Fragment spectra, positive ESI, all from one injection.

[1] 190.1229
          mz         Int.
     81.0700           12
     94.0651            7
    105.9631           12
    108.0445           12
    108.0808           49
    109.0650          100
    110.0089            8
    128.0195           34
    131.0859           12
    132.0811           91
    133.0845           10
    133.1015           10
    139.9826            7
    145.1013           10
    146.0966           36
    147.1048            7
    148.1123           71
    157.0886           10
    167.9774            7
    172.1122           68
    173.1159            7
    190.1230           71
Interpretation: C12H16NO+; most likely C12H15NO as [M+H]+. No structure assigned. Eluted at 4.2 min.
Peak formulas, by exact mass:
190.1230 = precursor
172.1122 = C12H14N+ (loss of H2O)
157.0886 = C11H11N+•
148.1123 = C10H14N+ (loss of C2H2O)
146.0966 = C10H12N+ (loss of C2H4O)
145.1013 = C11H13+ (loss of CH3NO)
133.1015 = C10H13+ (loss of C2H3NO)
132.0811 = C9H10N+ (loss of C3H6O)
131.0859 = C10H11+ (loss of C2H5NO)
109.0650 = C7H9O+ (loss of C5H7N)
108.0808 = C7H10N+ (loss of C5H6O)
108.0445 = C6H6NO+ (loss of C6H10)
94.0651 = C6H8N+ (loss of C6H8O)
81.0700 = C6H9+

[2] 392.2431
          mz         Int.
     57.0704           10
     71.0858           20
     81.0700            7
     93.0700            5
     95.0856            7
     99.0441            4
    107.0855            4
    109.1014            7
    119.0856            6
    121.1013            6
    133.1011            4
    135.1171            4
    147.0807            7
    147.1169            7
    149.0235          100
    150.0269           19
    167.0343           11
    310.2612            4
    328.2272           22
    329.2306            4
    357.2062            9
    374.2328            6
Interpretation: The ion is C22H34NO5+. Eluted at 4.2 min.
Peak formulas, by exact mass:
374.2328 = C22H32NO4+ (loss of H2O)
357.2062 = C22H29O4+ (loss of H2O + NH3)
328.2272 = C21H30NO2+ (loss of CH2O2 + H2O)
167.0343 = C8H7O4+
149.0235 = C8H5O3+
147.1169 = C11H15+
147.0807 = C10H11O+
135.1171 = C10H15+
133.1011 = C10H13+
121.1013 = C9H13+
119.0856 = C9H11+
109.1014 = C8H13+
107.0855 = C8H11+
99.0441 = C5H7O2+
95.0856 = C7H11+
93.0700 = C7H9+
81.0700 = C6H9+
71.0858 = C5H11+
57.0704 = C4H9+

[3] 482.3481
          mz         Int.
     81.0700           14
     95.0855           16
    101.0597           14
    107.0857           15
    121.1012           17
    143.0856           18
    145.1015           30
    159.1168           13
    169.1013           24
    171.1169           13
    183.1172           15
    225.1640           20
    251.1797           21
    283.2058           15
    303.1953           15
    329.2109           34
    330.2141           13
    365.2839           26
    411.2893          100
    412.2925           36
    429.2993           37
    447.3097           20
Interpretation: C27H48NO6+; most likely C27H44O6 as [M+NH4]+. No structure assigned. Likely class: Steroids and steroid derivatives. Eluted at 4.2 min.
Peak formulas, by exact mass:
447.3097 = C27H43O5+ (loss of H2O + NH3)
429.2993 = C27H41O4+ (loss of 2 H2O + NH3)
411.2893 = C27H39O3+ (loss of H9NO3)
365.2839 = C26H37O+
251.1797 = C19H23+
225.1640 = C17H21+
183.1172 = C14H15+
171.1169 = C13H15+
169.1013 = C13H13+
159.1168 = C12H15+
145.1015 = C11H13+
143.0856 = C11H11+
121.1012 = C9H13+
107.0857 = C8H11+
101.0597 = C5H9O2+
95.0855 = C7H11+
81.0700 = C6H9+
Candidates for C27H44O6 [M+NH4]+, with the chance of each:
Ecdysone, CC(C(O)CCC(C)(C)O)C1CCC2(O)C3=CC(=O)C4CC(O)C(O)CC4(C)C3CCC12C, p=15%
Ponasterone A, CC(C)CCC(O)C(C)(O)C1CCC2(O)C3=CC(=O)C4CC(O)C(O)CC4(C)C3CCC12C, p=8%
CC(=CCCC(C)C1CCC2C3C(O)CC4CC(O)CC(O)C4(C)C3CC(O)C12C)C(=O)O, p=3%
none of these, p=74%

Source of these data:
Organism or sample type: Homo sapiens
Mass spectrometer: Q Exactive
Study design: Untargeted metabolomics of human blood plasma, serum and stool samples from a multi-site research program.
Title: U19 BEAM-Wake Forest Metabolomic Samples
Tags: Serum, Plasma, Fecal
